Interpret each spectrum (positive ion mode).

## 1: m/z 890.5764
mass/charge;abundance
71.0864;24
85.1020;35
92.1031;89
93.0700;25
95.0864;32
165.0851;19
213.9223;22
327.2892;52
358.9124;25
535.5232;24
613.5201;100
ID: PI 37:4, C46H81O13P, [M+NH4]+; phosphatidylinositol by its class-specific fragments. RT 2.5 min. CE 30.
Assigned peaks: 71.0864 = C5H11+; 85.1020 = C6H13+; 93.0700 = C7H9+; 95.0864 = C7H11+

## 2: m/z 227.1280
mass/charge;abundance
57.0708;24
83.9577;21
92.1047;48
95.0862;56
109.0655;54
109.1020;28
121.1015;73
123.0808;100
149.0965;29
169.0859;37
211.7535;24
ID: The ion is C12H19O4+. Confidence 0.93. RT 2.2 min. CE 30.
Assigned peaks: 57.0708 = C4H9+ (C8H10O4 lost); 95.0862 = C7H11+ (C5H8O4 lost); 109.0655 = C7H9O+ (C5H10O3 lost); 109.1020 = C8H13+ (C4H6O4 lost); 121.1015 = C9H13+ (C3H6O4 lost); 123.0808 = C8H11O+ (C4H8O3 lost); 149.0965 = C10H13O+ (C2H6O3 lost)

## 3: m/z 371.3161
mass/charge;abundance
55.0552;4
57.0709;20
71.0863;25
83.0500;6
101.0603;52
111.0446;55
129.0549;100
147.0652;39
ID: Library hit: Di(2-ethylhexyl) adipate; C22H42O4; [M+H]+; CCCCC(CC)COC(=O)CCCCC(=O)OCC(CC)CCCC. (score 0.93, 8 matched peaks). RT 2.3 min. CE 30.
Assigned peaks: 55.0552 = C4H7+; 57.0709 = C4H9+ from *CCCC; 71.0863 = C5H11+; 83.0500 = C5H7O+; 101.0603 = C5H9O2+; 111.0446 = C6H7O2+; 129.0549 = C6H9O3+; 147.0652 = C6H11O4+

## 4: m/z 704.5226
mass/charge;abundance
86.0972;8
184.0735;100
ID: Lipid PC 30:1 (C38H74NO8P, [M+H]+); chains and positions are not fixed. Confidence 0.99. RT 2.6 min. CE 30.
Assigned peaks: 86.0972 = C5H12N+; 184.0735 = C5H15NO4P+

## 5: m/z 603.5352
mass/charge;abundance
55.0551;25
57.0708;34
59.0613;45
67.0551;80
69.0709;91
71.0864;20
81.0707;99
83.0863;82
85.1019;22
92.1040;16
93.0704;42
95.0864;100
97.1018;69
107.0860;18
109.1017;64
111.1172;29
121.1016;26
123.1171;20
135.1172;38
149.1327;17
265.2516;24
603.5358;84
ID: The ion is C39H71O4+. Confidence 1.00. RT 2.5 min. CE 30.
Assigned peaks: 55.0551 = C4H7+; 57.0708 = C4H9+; 67.0551 = C5H7+; 69.0709 = C5H9+; 71.0864 = C5H11+; 81.0707 = C6H9+; 83.0863 = C6H11+; 85.1019 = C6H13+; 93.0704 = C7H9+; 95.0864 = C7H11+; 97.1018 = C7H13+; 107.0860 = C8H11+; 109.1017 = C8H13+; 111.1172 = C8H15+; 121.1016 = C9H13+; 123.1171 = C9H15+; 135.1172 = C10H15+; 149.1327 = C11H17+; 603.5358 = C39H71O4+ (precursor)

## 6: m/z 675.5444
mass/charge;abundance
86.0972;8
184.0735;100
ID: SM 32:1;O2, C37H75N2O6P, [M+H]+; sphingomyelin by its class-specific fragments. RT 2.5 min. CE 30.
Assigned peaks: 86.0972 = C5H12N+; 184.0735 = C5H15NO4P+

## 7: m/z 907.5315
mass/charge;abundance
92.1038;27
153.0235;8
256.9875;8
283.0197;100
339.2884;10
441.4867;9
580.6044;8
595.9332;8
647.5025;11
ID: Lipid PI 38:5 (C47H81O13P, [M+Na]+); chains and positions are not fixed. Another ion of the same compound would help confirm this. Confidence 0.91. RT 2.5 min. CE 30.
Assigned peaks: 283.0197 = C6H13NaO9P+; 339.2884 = C19H40NaO3+

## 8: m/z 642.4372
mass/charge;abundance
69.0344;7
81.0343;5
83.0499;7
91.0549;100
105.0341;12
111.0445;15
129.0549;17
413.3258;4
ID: C38H60NO7+; most likely C38H56O7 as [M+NH4]+. No structure assigned. Confidence 0.95. RT 2.5 min. CE 30.
Structure candidates for C38H56O7 [M+NH4]+, most likely first: CCCCCCCCCCCCCCCCCC(=O)OCC(O)C1OC(c2ccccc2)OC2COC(c3ccccc3)OC21, p=0.12; CC(C)CCCCCCCCCCCCCCC(=O)OCC(O)C1OC(c2ccccc2)OC2COC(c3ccccc3)OC21, p=0.04; something else, p=0.84
Assigned peaks: 69.0344 = C4H5O+; 81.0343 = C5H5O+; 83.0499 = C5H7O+; 91.0549 = C7H7+; 105.0341 = C7H5O+; 111.0445 = C6H7O2+; 129.0549 = C6H9O3+

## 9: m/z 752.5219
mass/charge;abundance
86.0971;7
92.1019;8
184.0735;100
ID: phosphatidylcholine; PC 34:5; C42H74NO8P; [M+H]+. RT 2.5 min. CE 30.
Assigned peaks: 86.0971 = C5H12N+; 184.0735 = C5H15NO4P+

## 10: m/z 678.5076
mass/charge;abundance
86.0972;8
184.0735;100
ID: [M+H]+ of PC 28:0, C36H72NO8P (rule-based lipid annotation). Sum composition; the individual chains are not resolved. RT 2.5 min. CE 30.
Assigned peaks: 86.0972 = C5H12N+; 184.0735 = C5H15NO4P+

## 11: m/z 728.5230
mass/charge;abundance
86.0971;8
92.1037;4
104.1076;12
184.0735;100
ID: Level 3: PC 32:3 | C40H74NO8P | [M+H]+. RT 2.5 min. CE 30.
Assigned peaks: 86.0971 = C5H12N+; 104.1076 = C5H14NO+; 184.0735 = C5H15NO4P+

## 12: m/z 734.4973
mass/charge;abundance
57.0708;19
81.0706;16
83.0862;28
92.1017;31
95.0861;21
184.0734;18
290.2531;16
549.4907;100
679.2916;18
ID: phosphatidylserine; PS 32:1; C38H72NO10P; [M+H]+. RT 2.4 min. CE 30.
Assigned peaks: 57.0708 = C4H9+; 81.0706 = C6H9+; 83.0862 = C6H11+; 95.0861 = C7H11+; 549.4907 = C35H65O4+ (C3H8NO6P lost)

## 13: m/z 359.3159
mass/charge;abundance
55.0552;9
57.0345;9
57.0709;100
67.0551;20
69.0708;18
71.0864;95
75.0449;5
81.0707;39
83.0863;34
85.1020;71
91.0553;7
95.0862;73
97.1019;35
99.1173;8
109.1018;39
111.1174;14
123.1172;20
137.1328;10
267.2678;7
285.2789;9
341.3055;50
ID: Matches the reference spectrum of MG 18:0: C21H42O4, ion [M+H]+. RT 2.3 min. CE 30.
Assigned peaks: 55.0552 = C4H7+; 57.0345 = C3H5O+; 57.0709 = C4H9+; 67.0551 = C5H7+; 69.0708 = C5H9+; 71.0864 = C5H11+; 75.0449 = C3H7O2+; 81.0707 = C6H9+; 83.0863 = C6H11+; 85.1020 = C6H13+; 95.0862 = C7H11+; 97.1019 = C7H13+; 99.1173 = C7H15+; 109.1018 = C8H13+; 111.1174 = C8H15+; 123.1172 = C9H15+; 137.1328 = C10H17+

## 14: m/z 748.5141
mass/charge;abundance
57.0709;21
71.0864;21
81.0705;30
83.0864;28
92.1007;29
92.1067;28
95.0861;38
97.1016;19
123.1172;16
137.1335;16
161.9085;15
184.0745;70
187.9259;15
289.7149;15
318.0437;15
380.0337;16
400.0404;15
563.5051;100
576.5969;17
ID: Level 3: PS 33:1 | C39H74NO10P | [M+H]+. RT 2.5 min. CE 30.
Assigned peaks: 57.0709 = C4H9+; 71.0864 = C5H11+; 81.0705 = C6H9+; 83.0864 = C6H11+; 95.0861 = C7H11+; 97.1016 = C7H13+; 123.1172 = C9H15+; 137.1335 = C10H17+; 563.5051 = C36H67O4+ (C3H8NO6P lost)

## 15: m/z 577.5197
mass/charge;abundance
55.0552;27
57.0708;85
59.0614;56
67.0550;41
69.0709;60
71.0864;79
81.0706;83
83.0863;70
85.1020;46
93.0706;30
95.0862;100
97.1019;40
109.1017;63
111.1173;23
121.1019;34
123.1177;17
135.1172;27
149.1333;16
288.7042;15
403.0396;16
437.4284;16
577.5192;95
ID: The ion is C37H69O4+. Class: Glycerolipids. Confidence 1.00. RT 2.5 min. CE 30.
Assigned peaks: 55.0552 = C4H7+; 57.0708 = C4H9+; 67.0550 = C5H7+; 69.0709 = C5H9+; 71.0864 = C5H11+; 81.0706 = C6H9+; 83.0863 = C6H11+; 85.1020 = C6H13+; 93.0706 = C7H9+; 95.0862 = C7H11+; 97.1019 = C7H13+; 109.1017 = C8H13+; 111.1173 = C8H15+; 121.1019 = C9H13+; 123.1177 = C9H15+; 135.1172 = C10H15+; 149.1333 = C11H17+; 577.5192 = C37H69O4+ (precursor)

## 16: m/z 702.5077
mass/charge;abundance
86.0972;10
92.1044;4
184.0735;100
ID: PC 30:2, C38H72NO8P, [M+H]+; phosphatidylcholine by its class-specific fragments. RT 2.5 min. CE 30.
Assigned peaks: 86.0972 = C5H12N+; 184.0735 = C5H15NO4P+

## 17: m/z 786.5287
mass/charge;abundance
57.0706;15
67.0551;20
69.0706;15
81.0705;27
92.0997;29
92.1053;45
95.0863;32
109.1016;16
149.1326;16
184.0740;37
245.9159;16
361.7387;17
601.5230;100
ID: phosphatidylserine; PS 36:3; C42H76NO10P; [M+H]+. RT 2.5 min. CE 30.
Assigned peaks: 57.0706 = C4H9+; 67.0551 = C5H7+; 69.0706 = C5H9+; 81.0705 = C6H9+; 95.0863 = C7H11+; 109.1016 = C8H13+; 149.1326 = C11H17+; 601.5230 = C39H69O4+ (C3H8NO6P lost)

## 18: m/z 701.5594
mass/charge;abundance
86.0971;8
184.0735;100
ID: Level 3: SM 34:2;O2 | C39H77N2O6P | [M+H]+. RT 2.5 min. CE 30.
Assigned peaks: 86.0971 = C5H12N+; 184.0735 = C5H15NO4P+

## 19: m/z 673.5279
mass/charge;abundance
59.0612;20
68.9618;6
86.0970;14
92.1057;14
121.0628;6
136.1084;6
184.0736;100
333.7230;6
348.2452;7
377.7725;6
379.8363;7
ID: [M+H]+ of SM 32:2;O2, C37H73N2O6P (rule-based lipid annotation). RT 2.4 min. CE 30.
Assigned peaks: 59.0612 = C2H7N2+; 86.0970 = C5H12N+; 184.0736 = C5H15NO4P+

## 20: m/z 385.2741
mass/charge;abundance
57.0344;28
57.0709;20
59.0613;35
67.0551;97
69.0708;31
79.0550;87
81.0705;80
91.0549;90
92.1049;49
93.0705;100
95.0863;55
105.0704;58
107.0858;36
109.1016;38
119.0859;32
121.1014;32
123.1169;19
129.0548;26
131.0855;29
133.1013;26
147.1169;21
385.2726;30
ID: The ion is C25H37O3+. Confidence 0.99. RT 2.3 min. CE 30.
Assigned peaks: 57.0344 = C3H5O+; 57.0709 = C4H9+; 67.0551 = C5H7+; 69.0708 = C5H9+; 79.0550 = C6H7+; 81.0705 = C6H9+; 91.0549 = C7H7+; 93.0705 = C7H9+; 95.0863 = C7H11+; 105.0704 = C8H9+; 107.0858 = C8H11+; 109.1016 = C8H13+; 119.0859 = C9H11+; 121.1014 = C9H13+; 123.1169 = C9H15+; 129.0548 = C6H9O3+; 131.0855 = C10H11+; 133.1013 = C10H13+; 147.1169 = C11H15+; 385.2726 = C25H37O3+ (precursor)

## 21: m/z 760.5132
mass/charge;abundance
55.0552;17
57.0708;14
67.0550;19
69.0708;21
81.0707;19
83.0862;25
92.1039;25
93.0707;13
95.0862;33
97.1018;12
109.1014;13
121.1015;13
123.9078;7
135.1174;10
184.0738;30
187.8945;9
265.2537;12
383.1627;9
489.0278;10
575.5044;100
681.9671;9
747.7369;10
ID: PS 34:2, C40H74NO10P, [M+H]+; phosphatidylserine by its class-specific fragments. RT 2.4 min. CE 30.
Assigned peaks: 55.0552 = C4H7+; 57.0708 = C4H9+; 67.0550 = C5H7+; 69.0708 = C5H9+; 81.0707 = C6H9+; 83.0862 = C6H11+; 93.0707 = C7H9+; 95.0862 = C7H11+; 97.1018 = C7H13+; 109.1014 = C8H13+; 121.1015 = C9H13+; 135.1174 = C10H15+; 265.2537 = C18H33O+; 383.1627 = C19H28O6P+; 575.5044 = C37H67O4+ (C3H8NO6P lost)

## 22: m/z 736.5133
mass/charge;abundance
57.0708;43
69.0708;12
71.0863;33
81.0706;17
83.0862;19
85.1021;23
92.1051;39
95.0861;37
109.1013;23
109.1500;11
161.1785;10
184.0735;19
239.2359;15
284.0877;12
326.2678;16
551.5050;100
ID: phosphatidylserine; PS 32:0; C38H74NO10P; [M+H]+. RT 2.5 min. CE 30.
Assigned peaks: 57.0708 = C4H9+; 69.0708 = C5H9+; 71.0863 = C5H11+; 81.0706 = C6H9+; 83.0862 = C6H11+; 85.1021 = C6H13+; 95.0861 = C7H11+; 109.1013 = C8H13+; 551.5050 = C35H67O4+ (C3H8NO6P lost)

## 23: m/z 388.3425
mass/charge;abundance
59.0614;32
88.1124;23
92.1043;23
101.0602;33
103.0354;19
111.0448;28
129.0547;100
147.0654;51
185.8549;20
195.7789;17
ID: The ion is C22H46NO4+. Confidence 1.00. RT 2.3 min. CE 30.
Assigned peaks: 101.0602 = C5H9O2+; 111.0448 = C6H7O2+; 129.0547 = C6H9O3+; 147.0654 = C6H11O4+

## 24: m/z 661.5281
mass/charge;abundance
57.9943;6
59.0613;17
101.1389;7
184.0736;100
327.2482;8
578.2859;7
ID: SM 31:1;O2, C36H73N2O6P, [M+H]+; sphingomyelin by its class-specific fragments. RT 2.4 min. CE 30.
Assigned peaks: 59.0613 = C2H7N2+; 184.0736 = C5H15NO4P+

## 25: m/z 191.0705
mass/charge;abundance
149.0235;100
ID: The ion is C11H11O3+. Confidence 0.99. RT 2.3 min. CE 30.
Structure candidates for C11H12O4 [M+H-H2O]+, most likely first: 2-propoxycarbonylbenzoic acid, CCCOC(=O)c1ccccc1C(=O)O, p=0.40; something else, p=0.60
Assigned peaks: 149.0235 = C8H5O3+ (C3H6 lost)

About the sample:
Sample origin: Homo sapiens
Acquired on: Thermo Q Exactive Orbitrap
Strain: A375
Extract: methanol
Material: melanoma cells
Method: positive ion mode, C18 reversed phase
Run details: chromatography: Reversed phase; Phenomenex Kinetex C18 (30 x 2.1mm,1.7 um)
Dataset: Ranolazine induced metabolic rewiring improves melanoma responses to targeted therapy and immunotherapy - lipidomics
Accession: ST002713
